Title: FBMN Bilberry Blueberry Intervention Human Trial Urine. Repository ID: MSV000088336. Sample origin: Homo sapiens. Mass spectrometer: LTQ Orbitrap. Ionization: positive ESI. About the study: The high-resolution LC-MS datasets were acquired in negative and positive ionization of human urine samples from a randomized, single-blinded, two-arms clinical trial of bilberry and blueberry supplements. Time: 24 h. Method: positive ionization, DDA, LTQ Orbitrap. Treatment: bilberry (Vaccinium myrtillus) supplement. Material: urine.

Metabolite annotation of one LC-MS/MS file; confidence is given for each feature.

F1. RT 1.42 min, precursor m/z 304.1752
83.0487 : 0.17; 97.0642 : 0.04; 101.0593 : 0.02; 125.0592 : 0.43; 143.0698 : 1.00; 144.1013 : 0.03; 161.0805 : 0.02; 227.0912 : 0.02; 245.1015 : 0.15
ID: Ion formula C14H26NO6+; adduct and structure open.
Annotated peaks: 83.0487: C5H7O+; 125.0592: C7H9O2+ loss of C7H17NO4; 143.0698: C7H11O3+ loss of C7H15NO3; 245.1015: C11H17O6+ loss of C3H9N

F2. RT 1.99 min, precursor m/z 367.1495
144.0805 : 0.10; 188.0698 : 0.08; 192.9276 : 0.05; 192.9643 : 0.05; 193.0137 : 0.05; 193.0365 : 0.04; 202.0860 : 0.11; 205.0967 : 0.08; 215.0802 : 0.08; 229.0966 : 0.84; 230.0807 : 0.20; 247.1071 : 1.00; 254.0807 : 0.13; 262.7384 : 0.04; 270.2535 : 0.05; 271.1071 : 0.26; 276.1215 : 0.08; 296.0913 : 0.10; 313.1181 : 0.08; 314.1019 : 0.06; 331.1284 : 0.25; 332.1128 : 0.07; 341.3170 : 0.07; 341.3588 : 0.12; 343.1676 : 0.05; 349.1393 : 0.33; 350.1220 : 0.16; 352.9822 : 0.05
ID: Level 3: C17H22N2O7 | [M+H]+ | Tryptophan 2-C-mannoside or isomer | NC(Cc1c(C2OC(CO)C(O)C(O)C2O)[nH]c2ccccc12)C(=O)O.
Annotated peaks: 144.0805: C10H10N+; 205.0967: C11H13N2O2+ loss of C6H10O5; 229.0966: C13H13N2O2+ loss of C4H10O5; 230.0807: C13H12NO3+ loss of C4H11NO4; 247.1071: C13H15N2O3+ loss of C4H8O4; 331.1284: C17H19N2O5+ loss of 2 H2O; 332.1128: C17H18NO6+ loss of H2O + NH3; 349.1393: C17H21N2O6+ loss of H2O; 350.1220: C17H20NO7+ loss of NH3

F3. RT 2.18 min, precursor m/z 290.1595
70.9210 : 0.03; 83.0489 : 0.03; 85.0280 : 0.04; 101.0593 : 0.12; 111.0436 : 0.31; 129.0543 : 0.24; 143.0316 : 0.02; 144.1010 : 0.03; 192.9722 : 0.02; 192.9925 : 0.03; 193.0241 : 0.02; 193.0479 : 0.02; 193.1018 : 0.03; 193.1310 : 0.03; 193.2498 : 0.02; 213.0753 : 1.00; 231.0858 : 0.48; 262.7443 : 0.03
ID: Ion formula C13H24NO6+; adduct and structure open. Class: Fatty Acyls.
Annotated peaks: 85.0280: C4H5O2+; 101.0593: C5H9O2+ loss of C8H15NO4; 111.0436: C6H7O2+ loss of C7H17NO4; 129.0543: C6H9O3+ loss of C7H15NO3; 213.0753: C10H13O5+ loss of C3H11NO; 231.0858: C10H15O6+ loss of C3H9N

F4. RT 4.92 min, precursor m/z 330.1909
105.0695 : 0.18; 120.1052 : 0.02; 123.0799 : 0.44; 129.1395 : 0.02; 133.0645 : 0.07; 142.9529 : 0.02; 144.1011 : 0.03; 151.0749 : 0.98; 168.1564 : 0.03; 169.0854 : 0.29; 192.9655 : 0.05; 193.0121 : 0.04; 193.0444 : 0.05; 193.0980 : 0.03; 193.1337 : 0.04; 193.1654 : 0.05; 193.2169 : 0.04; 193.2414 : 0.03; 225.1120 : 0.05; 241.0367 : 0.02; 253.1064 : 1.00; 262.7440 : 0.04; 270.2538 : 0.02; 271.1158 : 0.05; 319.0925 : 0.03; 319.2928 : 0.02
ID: Ion formula C16H28NO6+; adduct and structure open.
Annotated peaks: 105.0695: C8H9+; 123.0799: C8H11O+; 133.0645: C9H9O+ loss of C7H19NO5; 151.0749: C9H11O2+ loss of C7H17NO4; 169.0854: C9H13O3+ loss of C7H15NO3; 225.1120: C12H17O4+ loss of C4H11NO2; 253.1064: C13H17O5+ loss of C3H11NO

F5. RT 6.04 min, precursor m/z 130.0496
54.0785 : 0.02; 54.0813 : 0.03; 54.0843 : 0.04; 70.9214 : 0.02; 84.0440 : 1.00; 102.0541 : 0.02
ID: Ion formula C5H8NO3+; adduct and structure open.
Annotated peaks: 84.0440: C4H6NO+ loss of CH2O2

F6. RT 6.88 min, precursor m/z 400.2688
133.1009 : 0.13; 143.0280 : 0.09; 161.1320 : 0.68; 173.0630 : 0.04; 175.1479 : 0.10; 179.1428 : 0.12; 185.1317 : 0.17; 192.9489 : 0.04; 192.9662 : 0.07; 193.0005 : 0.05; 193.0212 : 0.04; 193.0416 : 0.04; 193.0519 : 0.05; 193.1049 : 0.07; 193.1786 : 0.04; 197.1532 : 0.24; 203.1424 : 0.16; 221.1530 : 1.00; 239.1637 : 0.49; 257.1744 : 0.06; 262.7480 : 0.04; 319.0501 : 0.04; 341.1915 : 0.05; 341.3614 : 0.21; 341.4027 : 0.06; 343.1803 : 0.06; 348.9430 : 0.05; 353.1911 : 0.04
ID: Ion formula C21H38NO6+; adduct and structure open.
Annotated peaks: 133.1009: C10H13+; 161.1320: C12H17+; 175.1479: C13H19+; 179.1428: C12H19O+; 185.1317: C14H17+; 197.1532: C12H21O2+; 203.1424: C14H19O+ loss of C7H19NO5; 221.1530: C14H21O2+ loss of C7H17NO4; 239.1637: C14H23O3+ loss of C7H15NO3; 257.1744: C14H25O4+ loss of C7H13NO2

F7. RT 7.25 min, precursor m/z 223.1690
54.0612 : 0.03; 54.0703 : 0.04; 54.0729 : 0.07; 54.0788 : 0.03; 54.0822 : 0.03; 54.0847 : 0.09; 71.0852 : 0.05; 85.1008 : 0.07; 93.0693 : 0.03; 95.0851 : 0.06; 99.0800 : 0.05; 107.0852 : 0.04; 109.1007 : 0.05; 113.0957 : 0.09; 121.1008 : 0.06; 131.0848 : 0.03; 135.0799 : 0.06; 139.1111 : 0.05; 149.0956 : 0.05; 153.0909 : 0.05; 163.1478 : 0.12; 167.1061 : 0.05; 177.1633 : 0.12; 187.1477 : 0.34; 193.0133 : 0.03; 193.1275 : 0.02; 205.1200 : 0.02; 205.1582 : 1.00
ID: C14H23O2+; most likely C14H22O2 as [M+H]+. No structure assigned.
Annotated peaks: 71.0852: C5H11+ loss of C9H12O2; 85.1008: C6H13+ loss of C8H10O2; 95.0851: C7H11+ loss of C7H12O2; 99.0800: C6H11O+ loss of C8H12O; 109.1007: C8H13+ loss of C6H10O2; 113.0957: C7H13O+ loss of C7H10O; 121.1008: C9H13+ loss of C5H10O2; 135.0799: C9H11O+ loss of C5H12O; 139.1111: C9H15O+ loss of C5H8O; 149.0956: C10H13O+ loss of C4H10O; 153.0909: C9H13O2+ loss of C5H10; 163.1478: C12H19+ loss of C2H4O2; 167.1061: C10H15O2+ loss of C4H8; 177.1633: C13H21+ loss of CH2O2; 187.1477: C14H19+ loss of 2 H2O; 205.1582: C14H21O+ loss of H2O

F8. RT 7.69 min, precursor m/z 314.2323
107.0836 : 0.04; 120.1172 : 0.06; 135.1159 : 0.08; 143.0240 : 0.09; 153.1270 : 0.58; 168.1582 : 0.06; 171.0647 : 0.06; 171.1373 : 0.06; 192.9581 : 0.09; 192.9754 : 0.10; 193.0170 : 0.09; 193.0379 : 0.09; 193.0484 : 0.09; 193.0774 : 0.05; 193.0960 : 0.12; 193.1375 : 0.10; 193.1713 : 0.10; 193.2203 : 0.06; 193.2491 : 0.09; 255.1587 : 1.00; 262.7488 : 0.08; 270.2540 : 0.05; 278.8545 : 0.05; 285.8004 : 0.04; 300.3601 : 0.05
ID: Ion formula C17H32NO4+; adduct and structure open. Class: Fatty Acyls.
Annotated peaks: 135.1159: C10H15+ loss of C7H17NO4; 153.1270: C10H17O+ loss of C7H15NO3; 171.0647: C8H11O4+ loss of C9H21N; 171.1373: C10H19O2+ loss of C7H13NO2; 255.1587: C14H23O4+ loss of C3H9N

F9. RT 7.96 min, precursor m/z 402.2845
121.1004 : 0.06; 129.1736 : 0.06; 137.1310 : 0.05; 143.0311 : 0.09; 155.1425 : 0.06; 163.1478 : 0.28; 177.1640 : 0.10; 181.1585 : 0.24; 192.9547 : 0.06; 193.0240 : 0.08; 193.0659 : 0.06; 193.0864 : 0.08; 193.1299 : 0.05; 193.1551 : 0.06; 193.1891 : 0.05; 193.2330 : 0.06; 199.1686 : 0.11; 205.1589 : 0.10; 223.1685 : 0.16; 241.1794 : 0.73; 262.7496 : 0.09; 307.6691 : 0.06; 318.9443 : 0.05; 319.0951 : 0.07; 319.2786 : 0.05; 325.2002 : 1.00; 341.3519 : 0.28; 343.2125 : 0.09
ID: Ion formula C21H40NO6+; adduct and structure open. Class: Fatty Acyls.
Annotated peaks: 121.1004: C9H13+; 155.1425: C10H19O+; 163.1478: C12H19+; 177.1640: C13H21+; 181.1585: C12H21O+; 193.0864: C11H13O3+; 199.1686: C12H23O2+; 205.1589: C14H21O+ loss of C7H19NO5; 223.1685: C14H23O2+ loss of C7H17NO4; 241.1794: C14H25O3+ loss of C7H15NO3; 325.2002: C18H29O5+ loss of C3H11NO

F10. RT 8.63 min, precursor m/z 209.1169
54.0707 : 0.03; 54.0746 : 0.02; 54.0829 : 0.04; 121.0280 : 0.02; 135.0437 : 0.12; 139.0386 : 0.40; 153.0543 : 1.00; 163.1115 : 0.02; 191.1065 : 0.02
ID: Ion formula C12H17O3+; adduct and structure open.
Annotated peaks: 135.0437: C8H7O2+ loss of C4H10O; 139.0386: C7H7O3+ loss of C5H10; 153.0543: C8H9O3+ loss of C4H8

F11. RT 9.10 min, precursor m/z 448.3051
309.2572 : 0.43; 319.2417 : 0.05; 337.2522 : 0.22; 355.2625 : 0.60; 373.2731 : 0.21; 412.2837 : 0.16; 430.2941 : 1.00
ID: Ion formula C26H42NO5+; adduct and structure open. Class: Steroids and steroid derivatives.
Annotated peaks: 309.2572: C23H33+ loss of C3H9NO5; 319.2417: C24H31+ loss of C2H11NO5; 337.2522: C24H33O+ loss of C2H9NO4; 355.2625: C24H35O2+ loss of C2H7NO3; 373.2731: C24H37O3+ loss of C2H5NO2; 412.2837: C26H38NO3+ loss of 2 H2O; 430.2941: C26H40NO4+ loss of H2O
